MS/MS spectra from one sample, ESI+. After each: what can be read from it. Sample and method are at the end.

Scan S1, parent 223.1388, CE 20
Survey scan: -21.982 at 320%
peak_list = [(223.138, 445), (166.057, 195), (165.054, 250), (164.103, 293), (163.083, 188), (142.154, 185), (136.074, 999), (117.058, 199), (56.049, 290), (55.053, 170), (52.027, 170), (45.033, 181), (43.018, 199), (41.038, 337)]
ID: Ion C10H20N2NaO2+, likely [M+Na]+ of C10H20N2O2; structure open. Class: Carboxylic acids and derivatives. This ion alone may not settle the call. (p = 0.93). It comes off at 6.3 min.
Assigned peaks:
- 41.038 C3H5+
- 43.018 C2H3O+
- 45.033 C2H5O+
- 55.053 C4H7+
- 56.049 C3H6N+
- 163.083 C7H12N2NaO+ (C3H8O lost)
- 164.103 C8H15NNaO+ (C2H5NO lost)

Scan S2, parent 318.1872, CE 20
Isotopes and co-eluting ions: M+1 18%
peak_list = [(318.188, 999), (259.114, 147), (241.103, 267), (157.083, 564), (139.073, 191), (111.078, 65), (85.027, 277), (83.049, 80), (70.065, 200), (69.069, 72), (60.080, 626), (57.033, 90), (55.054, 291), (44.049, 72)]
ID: Lipid: CAR 8:1;O2 (C15H27NO6, [M+H]+). It comes off at 6.3 min.
Assigned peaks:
- 44.049 C2H6N+
- 55.054 C4H7+
- 57.033 C3H5O+
- 60.080 C3H10N+
- 69.069 C5H9+
- 70.065 C4H8N+
- 83.049 C5H7O+
- 85.027 C4H5O2+
- 111.078 C7H11O+
- 139.073 C8H11O2+
- 157.083 C8H13O3+
- 241.103 C12H17O5+ (C3H11NO lost)
- 259.114 C12H19O6+ (C3H9N lost)
- 318.188 precursor

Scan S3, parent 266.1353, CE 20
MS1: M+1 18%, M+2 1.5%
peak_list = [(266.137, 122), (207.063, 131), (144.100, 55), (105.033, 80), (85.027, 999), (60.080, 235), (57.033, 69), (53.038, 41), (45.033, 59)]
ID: The ion is C14H20NO4+. (p = 0.99). It comes off at 6.4 min.
Assigned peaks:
- 45.033 C2H5O+
- 53.038 C4H5+
- 57.033 C3H5O+
- 60.080 C3H10N+
- 85.027 C4H5O2+
- 105.033 C7H5O+
- 144.100 C7H14NO2+
- 207.063 C11H11O4+ (C3H9N lost)
- 266.137 precursor

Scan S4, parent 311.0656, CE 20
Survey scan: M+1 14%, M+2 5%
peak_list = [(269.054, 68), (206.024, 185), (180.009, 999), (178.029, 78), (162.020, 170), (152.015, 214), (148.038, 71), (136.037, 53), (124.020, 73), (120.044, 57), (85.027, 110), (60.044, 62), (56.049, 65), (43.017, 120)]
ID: Ion C13H15N2O5S+, likely [M+H]+ of C13H14N2O5S; structure open. (p = 0.96). It comes off at 6.4 min.
Assigned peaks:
- 43.017 C2H3O+
- 56.049 C3H6N+
- 60.044 C2H6NO+
- 85.027 C4H5O2+
- 120.044 C7H6NO+
- 124.020 C6H6NS+
- 148.038 C8H6NO2+
- 152.015 C7H6NOS+

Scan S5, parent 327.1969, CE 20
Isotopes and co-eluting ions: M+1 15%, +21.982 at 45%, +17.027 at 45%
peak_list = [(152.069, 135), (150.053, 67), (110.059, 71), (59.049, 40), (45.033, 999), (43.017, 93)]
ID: Ion C14H31O8+, likely [M+H]+ of C14H30O8; structure open. (p = 0.92). It comes off at 6.4 min.
Assigned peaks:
- 43.017 C2H3O+
- 45.033 C2H5O+
- 59.049 C3H7O+
Ranked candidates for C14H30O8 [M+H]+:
- heptaethylene glycol, OCCOCCOCCOCCOCCOCCOCCO 0.30
- none of these 0.70

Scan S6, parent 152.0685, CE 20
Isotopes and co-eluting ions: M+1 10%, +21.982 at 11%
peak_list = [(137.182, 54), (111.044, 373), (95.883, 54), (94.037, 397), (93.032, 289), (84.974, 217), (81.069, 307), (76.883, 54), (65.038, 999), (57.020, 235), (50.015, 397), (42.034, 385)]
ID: The ion is C8H10NO2+. (p = 0.91). It comes off at 6.4 min.
Assigned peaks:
- 42.034 C2H4N+
- 65.038 C5H5+ (C3H5NO2 lost)
- 81.069 C6H9+ (C2HNO2 lost)
- 93.032 C6H5O+ (C2H5NO lost)
- 111.044 C6H7O2+ (C2H3N lost)

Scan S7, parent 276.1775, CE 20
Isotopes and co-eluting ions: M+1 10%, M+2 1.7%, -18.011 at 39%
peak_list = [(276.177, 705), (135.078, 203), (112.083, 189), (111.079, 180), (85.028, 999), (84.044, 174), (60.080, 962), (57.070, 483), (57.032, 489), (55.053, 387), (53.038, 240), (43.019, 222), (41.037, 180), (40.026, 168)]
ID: [M+H]+ of CAR 6:0;O, C13H25NO5 (rule-based lipid annotation). It comes off at 6.5 min.
Assigned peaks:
- 41.037 C3H5+
- 43.019 C2H3O+
- 53.038 C4H5+
- 55.053 C4H7+
- 57.032 C3H5O+
- 57.070 C4H9+
- 60.080 C3H10N+
- 84.044 C4H6NO+
- 85.028 C4H5O2+
- 111.079 C7H11O+
- 276.177 precursor

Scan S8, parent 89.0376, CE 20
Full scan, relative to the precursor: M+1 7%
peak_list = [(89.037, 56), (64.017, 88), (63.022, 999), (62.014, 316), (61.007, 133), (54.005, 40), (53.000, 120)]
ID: Ion formula probably C7H5+. (p = 0.66). It comes off at 6.5 min.
Assigned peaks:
- 63.022 C5H3+ (C2H2 lost)
- 89.037 precursor

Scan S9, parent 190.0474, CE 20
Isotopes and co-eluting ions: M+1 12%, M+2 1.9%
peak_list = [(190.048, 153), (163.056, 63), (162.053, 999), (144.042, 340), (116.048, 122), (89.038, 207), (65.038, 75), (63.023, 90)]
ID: The ion is C10H8NO3+. (p = 1.00). It comes off at 6.5 min.
Assigned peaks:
- 63.023 C5H3+
- 65.038 C5H5+
- 89.038 C7H5+
- 116.048 C8H6N+ (C2H2O3 lost)
- 144.042 C9H6NO+ (CH2O2 lost)
- 162.053 C9H8NO2+ (CO lost)
- 190.048 precursor

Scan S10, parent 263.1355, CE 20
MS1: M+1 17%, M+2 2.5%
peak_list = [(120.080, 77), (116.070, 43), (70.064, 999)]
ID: The ion is C14H19N2O3+. (p = 1.00). It comes off at 6.5 min.
Assigned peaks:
- 70.064 C4H8N+
- 116.070 C5H10NO2+
- 120.080 C8H10N+

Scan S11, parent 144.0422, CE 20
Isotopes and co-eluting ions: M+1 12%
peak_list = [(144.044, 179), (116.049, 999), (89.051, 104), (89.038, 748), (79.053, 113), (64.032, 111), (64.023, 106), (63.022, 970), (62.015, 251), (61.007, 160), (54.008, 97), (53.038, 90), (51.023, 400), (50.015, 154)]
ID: The ion is C9H6NO+. Possibly formed in the source. (p = 1.00). It comes off at 6.5 min.
Assigned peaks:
- 51.023 C4H3+ (C5H3NO lost)
- 63.022 C5H3+ (C4H3NO lost)
- 89.038 C7H5+ (C2HNO lost)
- 116.049 C8H6N+ (CO lost)
- 144.044 precursor

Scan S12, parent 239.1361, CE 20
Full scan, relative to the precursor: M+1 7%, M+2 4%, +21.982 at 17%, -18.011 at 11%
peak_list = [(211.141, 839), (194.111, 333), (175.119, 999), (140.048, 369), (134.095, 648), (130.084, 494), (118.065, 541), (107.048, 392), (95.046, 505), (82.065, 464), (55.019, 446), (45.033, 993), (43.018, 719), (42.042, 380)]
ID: Level 4: C12H19N2O3+. It comes off at 6.7 min.
Assigned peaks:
- 43.018 C2H3O+
- 45.033 C2H5O+
- 55.019 C3H3O+
- 82.065 C5H8N+
- 107.048 C7H7O+
- 118.065 C8H8N+
- 130.084 C6H12NO2+
- 134.095 C9H12N+
- 140.048 C10H6N+ (C2H13NO3 lost)
- 211.141 C11H19N2O2+ (CO lost)

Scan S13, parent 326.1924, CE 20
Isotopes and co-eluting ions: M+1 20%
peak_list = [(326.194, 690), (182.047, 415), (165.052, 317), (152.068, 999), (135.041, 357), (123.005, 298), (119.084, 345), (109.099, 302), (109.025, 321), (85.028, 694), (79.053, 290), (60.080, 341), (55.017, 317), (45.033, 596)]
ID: acylcarnitine; CAR 10:3;O; C17H27NO5; [M+H]+. It comes off at 6.8 min.
Assigned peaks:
- 45.033 C2H5O+
- 55.017 C3H3O+
- 60.080 C3H10N+
- 79.053 C6H7+
- 85.028 C4H5O2+
- 119.084 C9H11+
- 326.194 precursor

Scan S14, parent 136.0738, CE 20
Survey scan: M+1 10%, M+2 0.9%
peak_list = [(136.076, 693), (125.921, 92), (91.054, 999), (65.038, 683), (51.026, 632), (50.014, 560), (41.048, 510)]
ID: The ion is C8H10NO+. (p = 1.00). It comes off at 6.9 min.
Assigned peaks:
- 65.038 C5H5+ (C3H5NO lost)
- 91.054 C7H7+ (CH3NO lost)
- 136.076 precursor

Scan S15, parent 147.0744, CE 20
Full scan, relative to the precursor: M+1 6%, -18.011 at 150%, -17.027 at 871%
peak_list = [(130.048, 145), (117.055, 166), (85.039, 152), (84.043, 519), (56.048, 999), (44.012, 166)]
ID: The ion is C5H11N2O3+. (p = 1.00). It comes off at 6.9 min.
Assigned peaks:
- 44.012 CH2NO+
- 56.048 C3H6N+ (C2H5NO3 lost)
- 84.043 C4H6NO+ (CH5NO2 lost)
- 85.039 C3H5N2O+ (C2H6O2 lost)
- 130.048 C5H8NO3+ (NH3 lost)

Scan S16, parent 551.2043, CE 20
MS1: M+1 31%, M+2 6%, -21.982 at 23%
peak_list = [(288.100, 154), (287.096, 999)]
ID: The ion is C26H32N4NaO8+. Class: Carboxylic acids and derivatives. (p = 0.99). It comes off at 6.9 min.

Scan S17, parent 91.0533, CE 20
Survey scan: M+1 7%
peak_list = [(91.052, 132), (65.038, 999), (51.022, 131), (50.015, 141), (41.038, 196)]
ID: The ion is C7H7+. (p = 0.99). It comes off at 6.9 min.
Assigned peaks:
- 41.038 C3H5+ (C4H2 lost)
- 51.022 C4H3+ (C3H4 lost)
- 65.038 C5H5+ (C2H2 lost)
- 91.052 precursor

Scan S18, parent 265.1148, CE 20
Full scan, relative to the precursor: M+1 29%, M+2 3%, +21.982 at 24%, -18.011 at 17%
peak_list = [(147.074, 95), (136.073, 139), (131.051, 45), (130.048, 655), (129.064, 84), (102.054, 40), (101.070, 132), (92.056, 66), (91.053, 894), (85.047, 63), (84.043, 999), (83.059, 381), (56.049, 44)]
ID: The ion is C13H17N2O4+. (p = 1.00). It comes off at 6.9 min.
Assigned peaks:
- 56.049 C3H6N+
- 83.059 C4H7N2+
- 84.043 C4H6NO+
- 91.053 C7H7+
- 101.070 C4H9N2O+
- 102.054 C4H8NO2+
- 129.064 C5H9N2O2+
- 130.048 C5H8NO3+
- 136.073 C8H10NO+
- 147.074 C5H11N2O3+

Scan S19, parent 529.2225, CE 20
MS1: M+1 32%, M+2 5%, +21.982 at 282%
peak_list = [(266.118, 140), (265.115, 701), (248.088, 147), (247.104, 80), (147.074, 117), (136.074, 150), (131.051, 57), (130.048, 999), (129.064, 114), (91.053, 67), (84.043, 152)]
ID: The ion is C26H33N4O8+. (p = 1.00). It comes off at 6.9 min.
Assigned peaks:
- 84.043 C4H6NO+
- 91.053 C7H7+
- 129.064 C5H9N2O2+
- 147.074 C5H11N2O3+

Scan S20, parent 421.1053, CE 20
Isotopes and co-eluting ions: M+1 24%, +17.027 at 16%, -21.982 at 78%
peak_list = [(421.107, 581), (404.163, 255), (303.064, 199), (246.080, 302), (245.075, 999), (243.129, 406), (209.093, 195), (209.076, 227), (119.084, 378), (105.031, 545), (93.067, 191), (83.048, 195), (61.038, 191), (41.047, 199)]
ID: Ion C18H22NaO10+, likely [M+Na]+ of C18H22O10; structure open. Class: Organooxygen compounds. This ion alone may not settle the call. (p = 0.92). It comes off at 7.0 min.
Assigned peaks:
- 209.076 C9H14NaO4+
- 245.075 C12H14NaO4+
- 421.107 precursor

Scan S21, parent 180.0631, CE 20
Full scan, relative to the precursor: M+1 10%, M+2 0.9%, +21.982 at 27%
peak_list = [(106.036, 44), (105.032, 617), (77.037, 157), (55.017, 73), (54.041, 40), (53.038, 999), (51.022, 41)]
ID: The ion is C9H10NO3+. (p = 1.00). It comes off at 7.0 min.
Assigned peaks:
- 51.022 C4H3+
- 53.038 C4H5+
- 55.017 C3H3O+
- 77.037 C6H5+
- 105.032 C7H5O+ (C2H5NO2 lost)

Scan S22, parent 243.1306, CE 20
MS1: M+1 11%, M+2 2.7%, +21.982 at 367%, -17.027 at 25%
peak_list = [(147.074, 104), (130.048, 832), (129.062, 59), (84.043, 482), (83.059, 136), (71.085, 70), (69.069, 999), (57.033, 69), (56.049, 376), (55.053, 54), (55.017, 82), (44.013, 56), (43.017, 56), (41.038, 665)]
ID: The ion is C11H19N2O4+. Class: Carboxylic acids and derivatives. (p = 1.00). It comes off at 7.1 min.
Assigned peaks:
- 41.038 C3H5+
- 43.017 C2H3O+
- 44.013 CH2NO+
- 55.017 C3H3O+
- 55.053 C4H7+
- 56.049 C3H6N+
- 57.033 C3H5O+
- 69.069 C5H9+
- 71.085 C5H11+
- 83.059 C4H7N2+
- 84.043 C4H6NO+
- 130.048 C5H8NO3+

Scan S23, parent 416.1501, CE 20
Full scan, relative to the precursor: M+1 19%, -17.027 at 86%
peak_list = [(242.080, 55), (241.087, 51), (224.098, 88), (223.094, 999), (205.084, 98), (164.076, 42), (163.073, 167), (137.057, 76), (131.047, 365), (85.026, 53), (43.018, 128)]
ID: Ion C18H26NO10+, likely [M+NH4]+ of C18H22O10; structure open. Class: Organooxygen compounds. (p = 0.93). It comes off at 7.1 min.
Assigned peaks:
- 43.018 C2H3O+
- 85.026 C4H5O2+
- 131.047 C9H7O+
- 137.057 C8H9O2+
- 163.073 C10H11O2+
- 205.084 C12H13O3+
- 223.094 C12H15O4+
- 241.087 C15H13O3+
Ranked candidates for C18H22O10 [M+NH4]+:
- COc1cc(CC2CCC(=O)O2)ccc1OC1OC(C(=O)O)C(O)C(O)C1O 0.24
- COc1ccc(CC2CCC(=O)O2)cc1OC1OC(C(=O)O)C(O)C(O)C1O 0.07
- none of these 0.69

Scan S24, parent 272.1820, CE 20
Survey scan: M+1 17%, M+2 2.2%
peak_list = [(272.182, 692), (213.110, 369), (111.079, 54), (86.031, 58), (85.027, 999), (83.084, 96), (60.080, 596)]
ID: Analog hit: CAR 5:0 | [M+H]+ | delta +26.0157 | +C2H2. That gives C14H25NO4 ([M+H]+). Suggests C2H2 more (two carbons and a double bond). It comes off at 7.1 min.
Assigned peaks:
- 60.080 C3H10N+
- 83.084 C6H11+
- 85.027 C4H5O2+
- 111.079 C7H11O+
- 213.110 C11H17O4+ (C3H9N lost)
- 272.182 precursor

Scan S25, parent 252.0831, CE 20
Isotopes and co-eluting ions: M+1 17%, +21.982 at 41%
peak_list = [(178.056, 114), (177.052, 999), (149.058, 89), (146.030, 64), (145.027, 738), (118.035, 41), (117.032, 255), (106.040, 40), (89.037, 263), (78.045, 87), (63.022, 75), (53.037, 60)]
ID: The ion is C12H14NO5+. (p = 0.99). It comes off at 7.2 min.
Assigned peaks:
- 53.037 C4H5+
- 63.022 C5H3+
- 89.037 C7H5+
- 117.032 C8H5O+
- 145.027 C9H5O2+
- 149.058 C9H9O2+
- 177.052 C10H9O3+ (C2H5NO2 lost)

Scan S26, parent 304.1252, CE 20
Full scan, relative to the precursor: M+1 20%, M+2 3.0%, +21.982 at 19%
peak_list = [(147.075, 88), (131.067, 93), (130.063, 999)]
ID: Ion C15H18N3O4+, likely [M+H]+ of C15H17N3O4; structure open. (p = 0.99). It comes off at 7.2 min.
Assigned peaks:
- 130.063 C9H8N+
- 147.075 C5H11N2O3+
Ranked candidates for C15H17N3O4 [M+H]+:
- indol-3-ylacetylglutamine, NC(=O)CCC(NC(=O)Cc1c[nH]c2ccccc12)C(=O)O 0.21
- NC(=O)C(CCC(=O)O)NC(=O)Cc1c[nH]c2ccccc12 (in silico) 0.03
- none of these 0.76

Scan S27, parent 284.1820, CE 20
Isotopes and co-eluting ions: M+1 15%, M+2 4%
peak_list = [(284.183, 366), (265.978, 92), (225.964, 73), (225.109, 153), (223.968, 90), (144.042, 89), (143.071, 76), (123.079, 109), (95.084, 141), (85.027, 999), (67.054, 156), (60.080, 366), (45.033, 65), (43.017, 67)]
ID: The ion is C15H26NO4+. (p = 1.00). It comes off at 7.4 min.
Assigned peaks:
- 43.017 C2H3O+
- 45.033 C2H5O+
- 60.080 C3H10N+
- 67.054 C5H7+
- 85.027 C4H5O2+
- 95.084 C7H11+
- 123.079 C8H11O+
- 143.071 C7H11O3+
- 144.042 C9H6NO+
- 225.109 C12H17O4+ (C3H9N lost)
- 284.183 precursor

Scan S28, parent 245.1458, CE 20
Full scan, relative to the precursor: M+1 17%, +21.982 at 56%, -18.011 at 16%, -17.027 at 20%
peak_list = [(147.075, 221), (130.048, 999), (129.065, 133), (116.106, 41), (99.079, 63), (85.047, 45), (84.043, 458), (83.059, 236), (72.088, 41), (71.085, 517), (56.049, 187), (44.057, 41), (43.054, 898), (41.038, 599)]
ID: Ion C11H21N2O4+, likely [M+H]+ of C11H20N2O4; structure open. (p = 0.98). It comes off at 7.4 min.
Assigned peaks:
- 41.038 C3H5+
- 43.054 C3H7+
- 56.049 C3H6N+
- 71.085 C5H11+
- 83.059 C4H7N2+
- 84.043 C4H6NO+
- 99.079 C6H11O+
- 116.106 C6H14NO+
- 129.065 C5H9N2O2+
- 130.048 C5H8NO3+
- 147.075 C5H11N2O3+ (C6H10O lost)

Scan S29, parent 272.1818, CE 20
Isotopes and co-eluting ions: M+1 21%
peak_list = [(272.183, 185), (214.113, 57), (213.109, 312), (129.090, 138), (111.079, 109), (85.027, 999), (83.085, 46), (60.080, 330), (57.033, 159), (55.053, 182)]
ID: The ion is C14H26NO4+. (p = 1.00). It comes off at 7.5 min.
Assigned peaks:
- 55.053 C4H7+
- 57.033 C3H5O+
- 60.080 C3H10N+
- 83.085 C6H11+
- 85.027 C4H5O2+
- 111.079 C7H11O+
- 129.090 C7H13O2+
- 213.109 C11H17O4+ (C3H9N lost)
- 272.183 precursor

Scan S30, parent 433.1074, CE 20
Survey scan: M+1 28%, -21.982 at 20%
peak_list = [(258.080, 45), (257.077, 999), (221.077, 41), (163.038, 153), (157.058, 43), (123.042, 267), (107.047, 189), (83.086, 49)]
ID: The ion is C21H21O10+. (p = 1.00). It comes off at 7.5 min.
Assigned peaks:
- 83.086 C6H11+
- 107.047 C7H7O+
- 123.042 C7H7O2+
- 163.038 C9H7O3+
- 257.077 C15H13O4+

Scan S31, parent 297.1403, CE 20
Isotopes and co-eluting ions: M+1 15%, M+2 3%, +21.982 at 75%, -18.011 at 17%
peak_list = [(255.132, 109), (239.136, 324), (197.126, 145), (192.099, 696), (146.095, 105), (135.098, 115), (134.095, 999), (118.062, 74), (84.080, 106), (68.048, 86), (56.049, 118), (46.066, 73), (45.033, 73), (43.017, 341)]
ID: Ion C14H21N2O5+, likely [M+H]+ of C14H20N2O5; structure open. Class: Carboxylic acids and derivatives. (p = 0.91). It comes off at 7.6 min.
Assigned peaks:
- 43.017 C2H3O+
- 45.033 C2H5O+
- 46.066 C2H8N+
- 56.049 C3H6N+
- 68.048 C4H6N+
- 84.080 C5H10N+
- 134.095 C9H12N+
- 146.095 C10H12N+
- 192.099 C11H14NO2+
- 197.126 C10H17N2O2+
- 239.136 C12H19N2O3+ (C2H2O2 lost)
- 255.132 C12H19N2O4+ (C2H2O lost)
Ranked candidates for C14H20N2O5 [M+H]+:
- CC(=O)NC(CCCCn1cccc1C(=O)CO)C(=O)O (in silico) 0.11
- CC(=O)NC(CCCCn1c(C=O)ccc1CO)C(=O)O (in silico) 0.03
- none of these 0.86

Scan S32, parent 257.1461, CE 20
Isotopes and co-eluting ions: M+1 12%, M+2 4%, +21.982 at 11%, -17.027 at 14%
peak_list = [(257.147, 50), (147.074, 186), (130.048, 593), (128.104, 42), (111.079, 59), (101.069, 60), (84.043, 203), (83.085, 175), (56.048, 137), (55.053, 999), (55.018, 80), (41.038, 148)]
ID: The ion is C12H21N2O4+. Class: Carboxylic acids and derivatives. (p = 1.00). It comes off at 7.7 min.
Assigned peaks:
- 41.038 C3H5+
- 55.018 C3H3O+
- 55.053 C4H7+
- 56.048 C3H6N+
- 83.085 C6H11+
- 84.043 C4H6NO+
- 101.069 C4H9N2O+
- 111.079 C7H11O+
- 130.048 C5H8NO3+
- 147.074 C5H11N2O3+
- 257.147 precursor

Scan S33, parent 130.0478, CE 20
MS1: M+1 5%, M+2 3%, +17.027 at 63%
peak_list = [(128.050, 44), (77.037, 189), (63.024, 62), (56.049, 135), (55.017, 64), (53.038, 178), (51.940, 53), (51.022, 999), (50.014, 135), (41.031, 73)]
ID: Ion C5H8NO3+, likely [M+H]+ of C5H7NO3; structure open. (p = 0.96). It comes off at 7.8 min.
Assigned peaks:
- 51.022 C4H3+ (CH5NO3 lost)
- 53.038 C4H5+ (CH3NO3 lost)
- 55.017 C3H3O+ (C2H5NO2 lost)
- 56.049 C3H6N+ (C2H2O3 lost)
Ranked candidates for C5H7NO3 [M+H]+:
- Pyroglutamic acid, O=C1CCC(C(=O)O)N1 0.09
- 4-hydroxy-2,3-dihydro-1H-pyrrole-2-carboxylic acid, O=C(O)C1CC(O)=CN1 0.04
- none of these 0.87

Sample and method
Source: Homo sapiens
Acquired on: Bruker TIMS tof MS
Material: urine
Extract: FASP filtrate
Sample: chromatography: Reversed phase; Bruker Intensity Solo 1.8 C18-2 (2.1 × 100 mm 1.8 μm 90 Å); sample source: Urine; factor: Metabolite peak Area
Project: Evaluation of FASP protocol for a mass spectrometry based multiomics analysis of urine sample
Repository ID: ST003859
